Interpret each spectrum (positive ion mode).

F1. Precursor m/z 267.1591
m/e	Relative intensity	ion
99.044	100.0	C5H7O2+
207.084	47.3
173.096	36.3	C12H13O+ (loss of C3H10O3)
177.073	34.3
231.138	32.4	C15H19O2+ (loss of 2 H2O)
249.148	29.2
200.156	29.0
189.127	26.0	C13H17O+ (loss of C2H6O3)
145.101	25.8	C11H13+
191.107	23.6	C12H15O2+ (loss of C3H8O2)
171.117	21.6	C13H15+ (loss of C2H8O4)
149.096	20.7	C10H13O+
109.065	20.6	C7H9O+
93.070	19.6	C7H9+
107.086	18.3	C8H11+
153.091	17.1	C9H13O2+
119.086	17.0	C9H11+
147.117	16.1	C11H15+
173.132	16.1	C13H17+ (loss of C2H6O4)
133.101	15.3	C10H13+
123.080	15.3
135.080	15.1	C9H11O+
207.138	14.9	C13H19O2+ (loss of C2H4O2)
185.133	14.1	C14H17+ (loss of CH6O4)
203.143	14.1	C14H19O+ (loss of CH2O2 + H2O)
131.086	13.9	C10H11+
167.107	13.7	C10H15O2+
95.086	13.0	C7H11+
105.070	12.8	C8H9+
121.101	12.7
213.128	12.5	C15H17O+ (loss of 3 H2O)
187.148	12.3	C14H19+ (loss of CH4O4)
97.065	12.3	C6H9O+
205.104	12.1
183.102	11.1	C10H15O3+ (loss of C5H8O)
161.096	11.1	C11H13O+
Best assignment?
Ion formula C15H23O4+; adduct and structure open. Retention 7.0 min.
Ranked candidates: Dihydroartemisinin, CC1CCC2C(C)C(O)OC3OC4(C)CCC1C32OO4 as [M+H-H2O]+: 0.05; CC1=COC2OC3(C)CCC4C(C)CCC1C24OO3 as [M+H]+: 0.05; other: 0.90

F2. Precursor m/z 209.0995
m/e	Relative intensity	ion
149.042	100.0	C9H9S+ (loss of C3H8O)
163.058	93.7	C10H11S+ (loss of C2H6O)
209.099	74.1	C12H17OS+ (precursor)
158.109	51.1	C12H14+•
191.089	18.2	C12H15S+ (loss of H2O)
162.050	12.2	C10H10S+•
143.086	10.0	C11H11+ (loss of CH6OS)
137.042	6.1	C8H9S+ (loss of C4H8O)
148.034	5.4
Annotation?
Ion formula C12H17OS+; adduct and structure open. Retention 7.0 min.

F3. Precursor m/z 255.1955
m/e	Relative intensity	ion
135.117	100.0	C10H15+
237.185	52.7	C15H25O2+ (loss of H2O)
111.081	42.0	C7H11O+
121.101	39.5
99.044	28.4	C5H7O2+
181.122	22.4	C11H17O2+ (loss of C4H10O)
107.086	20.8	C8H11+
159.117	18.0	C12H15+ (loss of C3H12O3)
95.086	16.9	C7H11+
123.117	14.9	C9H15+
219.175	14.6	C15H23O+ (loss of 2 H2O)
93.070	14.0	C7H9+
109.065	13.9	C7H9O+
201.164	12.8	C15H21+ (loss of 3 H2O)
237.150	12.4
137.096	10.5	C9H13O+
147.117	10.4
81.070	10.1	C6H9+
219.140	9.4
109.101	9.2	C8H13+
95.049	8.7	C6H7O+
101.060	8.4	C5H9O2+
165.128	8.3	C11H17O+ (loss of C4H10O2)
123.081	7.8
153.128	7.6	C10H17O+
97.065	7.2	C6H9O+
177.128	7.2	C12H17O+ (loss of C3H10O2)
133.101	7.1	C10H13+
125.096	7.1	C8H13O+
105.070	6.8	C8H9+
155.107	6.6	C9H15O2+
99.081	6.3	C6H11O+
195.138	6.2	C12H19O2+ (loss of C3H8O)
163.112	6.1
119.086	5.8	C9H11+
139.112	5.6	C9H15O+
What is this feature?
C15H27O3+; most likely C15H26O3 as [M+H]+. No structure assigned. Retention 6.9 min.

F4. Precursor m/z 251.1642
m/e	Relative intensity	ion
233.154	100.0	C15H21O2+ (loss of H2O)
99.044	84.4
137.096	71.6	C9H13O+
251.166	54.1	C15H23O3+ (precursor)
215.143	49.4	C15H19O+ (loss of 2 H2O)
175.112	49.0	C12H15O+ (loss of C3H8O2)
109.065	42.7	C7H9O+
135.080	35.1	C9H11O+
123.080	33.2
191.143	28.0	C13H19O+ (loss of C2H4O2)
147.080	26.3	C10H11O+
133.101	25.6	C10H13+
145.101	25.1	C11H13+
173.133	25.0
119.086	24.4	C9H11+
151.112	22.9	C10H15O+
107.086	22.7	C8H11+
95.086	22.4	C7H11+
149.096	20.6	C10H13O+
163.112	19.5	C11H15O+ (loss of C4H8O2)
193.122	18.7
105.070	18.4	C8H9+
83.049	18.0	C5H7O+
93.070	17.7	C7H9+
161.096	17.2	C11H13O+ (loss of C4H10O2)
159.117	17.0	C12H15+ (loss of C3H8O3)
157.101	16.8	C12H13+ (loss of C3H10O3)
147.117	16.6	C11H15+
121.101	15.8
187.148	15.1
179.107	14.2	C11H15O2+ (loss of C4H8O)
131.086	14.0	C10H11+
191.106	13.7	C12H15O2+ (loss of C3H8O)
197.132	13.5
95.049	13.5	C6H7O+
233.120	13.0
Identity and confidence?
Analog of Isopetasol (CC(C)=C1CC2(C)C(=CC1=O)CCC(O)C2C); mass difference +15.9949, +O. That gives C15H22O3 ([M+H]+). The scaffold is a hypothesis. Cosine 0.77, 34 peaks. Retention 6.9 min.

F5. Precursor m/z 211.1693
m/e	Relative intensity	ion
107.086	100.0	C8H11+
211.169	42.3	C13H23O2+ (precursor)
193.159	41.7	C13H21O+ (loss of H2O)
153.091	34.0	C9H13O2+ (loss of C4H10)
151.112	30.6	C10H15O+ (loss of C3H8O)
193.122	28.4
123.117	22.4	C9H15+ (loss of C4H8O2)
175.112	20.1
121.101	18.5
151.038	18.2
175.148	17.9	C13H19+ (loss of 2 H2O)
165.053	16.9
95.086	16.4	C7H11+
133.101	15.7	C10H13+ (loss of C3H10O2)
149.060	15.0
125.096	14.7	C8H13O+ (loss of C5H10O)
109.101	14.3	C8H13+
147.117	14.3	C11H15+ (loss of C2H8O2)
149.133	11.6	C11H17+ (loss of C2H6O2)
135.117	11.4	C10H15+ (loss of C3H8O2)
158.109	10.5
79.054	10.3	C6H7+
105.070	10.2	C8H9+
81.070	9.9	C6H9+
165.128	9.2	C11H17O+ (loss of C2H6O)
119.086	9.0
105.034	8.7
137.096	8.6	C9H13O+ (loss of C4H10O)
139.112	8.5	C9H15O+ (loss of C4H8O)
135.081	8.2
123.081	8.2
109.065	7.8	C7H9O+
99.044	7.2	C5H7O2+
93.070	7.0	C7H9+
151.148	6.4	C11H19+ (loss of C2H4O2)
125.060	6.2	C7H9O2+ (loss of C6H14)
What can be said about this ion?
Ion formula C13H23O2+; adduct and structure open. Retention 6.9 min.

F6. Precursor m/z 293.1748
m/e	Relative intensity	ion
275.164	100.0	C17H23O3+ (loss of H2O)
293.173	60.1	C17H25O4+ (precursor)
99.044	45.0	C5H7O2+
175.112	37.2	C12H15O+
257.154	36.0	C17H21O2+ (loss of 2 H2O)
215.143	33.1	C15H19O+ (loss of C2H6O3)
109.065	32.5	C7H9O+
119.086	31.5	C9H11+
233.154	29.4	C15H21O2+ (loss of C2H4O2)
217.122	29.1	C14H17O2+ (loss of C3H8O2)
135.081	28.2	C9H11O+
133.101	26.6	C10H13+
107.086	26.5	C8H11+
123.081	25.4
157.101	23.9	C12H13+
159.117	23.2	C12H15+
95.086	23.1	C7H11+
95.049	22.4	C6H7O+
149.096	21.2	C10H13O+
93.070	20.6	C7H9+
229.159	20.3	C16H21O+ (loss of CH2O2 + H2O)
165.091	20.1	C10H13O2+
199.112	18.8	C14H15O+ (loss of C3H10O3)
145.101	18.6	C11H13+
105.070	18.2	C8H9+
145.065	17.8	C10H9O+
173.096	17.6	C12H13O+
173.133	16.7	C13H17+
121.101	16.3
191.143	16.2	C13H19O+
159.081	16.0	C11H11O+
137.096	15.7	C9H13O+
111.080	15.1	C7H11O+
171.117	14.9	C13H15+
197.133	14.6	C15H17+ (loss of C2H8O4)
127.075	14.1	C7H11O2+
Which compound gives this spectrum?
Ion formula C17H25O4+; adduct and structure open. Retention 6.9 min.

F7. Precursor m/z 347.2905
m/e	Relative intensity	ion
174.149	100.0	C9H20NO2+
214.180	45.5	C12H24NO2+
156.138	25.3	C9H18NO+
347.291	20.5	C18H39N2O4+ (precursor)
98.096	11.5	C6H12N+
116.107	4.0	C6H14NO+
Best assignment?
Ion formula C18H39N2O4+; adduct and structure open. Retention 6.9 min.

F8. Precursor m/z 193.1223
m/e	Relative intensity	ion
193.123	100.0	C12H17O2+ (precursor)
175.112	89.6	C12H15O+ (loss of H2O)
137.060	77.9	C8H9O2+ (loss of C4H8)
135.081	40.2	C9H11O+ (loss of C3H6O)
133.101	34.4	C10H13+ (loss of C2H4O2)
147.117	29.0	C11H15+ (loss of CH2O2)
151.075	25.7	C9H11O2+ (loss of C3H6)
105.070	23.8	C8H9+ (loss of C4H8O2)
133.065	23.2	C9H9O+ (loss of C3H8O)
107.086	18.6	C8H11+ (loss of C4H6O2)
151.112	18.0	C10H15O+ (loss of C2H2O)
119.086	17.8	C9H11+ (loss of C3H6O2)
161.060	17.1
109.065	14.3	C7H9O+ (loss of C5H8O)
160.088	13.1	C11H12O+•
93.070	11.5	C7H9+
120.053	10.5
157.101	9.7	C12H13+ (loss of 2 H2O)
123.081	9.7
147.081	7.9	C10H11O+ (loss of C2H6O)
95.049	7.9	C6H7O+ (loss of C6H10O)
175.077	7.6
91.054	7.5	C7H7+
119.049	7.1	C8H7O+ (loss of C4H10O)
135.117	6.6	C10H15+ (loss of C2H2O2)
95.086	6.4	C7H11+ (loss of C5H6O2)
97.065	6.4	C6H9O+ (loss of C6H8O)
81.070	6.0	C6H9+
109.101	5.6	C8H13+ (loss of C4H4O2)
121.065	5.5	C8H9O+ (loss of C4H8O)
175.147	5.5
121.101	5.4
79.055	4.8	C6H7+
123.117	4.7	C9H15+ (loss of C3H2O2)
165.128	4.6	C11H17O+ (loss of CO)
149.096	4.4	C10H13O+ (loss of C2H4O)
What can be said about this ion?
Ion formula C12H17O2+; adduct and structure open. Retention 6.9 min.

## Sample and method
Source given for the study: environmental samples
Mass spectrometer: Q Exactive
Study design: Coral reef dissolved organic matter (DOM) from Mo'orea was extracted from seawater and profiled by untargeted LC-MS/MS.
Material: seawater DOM (PPL extract)
Setting: coral reef, Mo'orea
Method: Q Exactive LC-MS/MS, PPL extract
Title: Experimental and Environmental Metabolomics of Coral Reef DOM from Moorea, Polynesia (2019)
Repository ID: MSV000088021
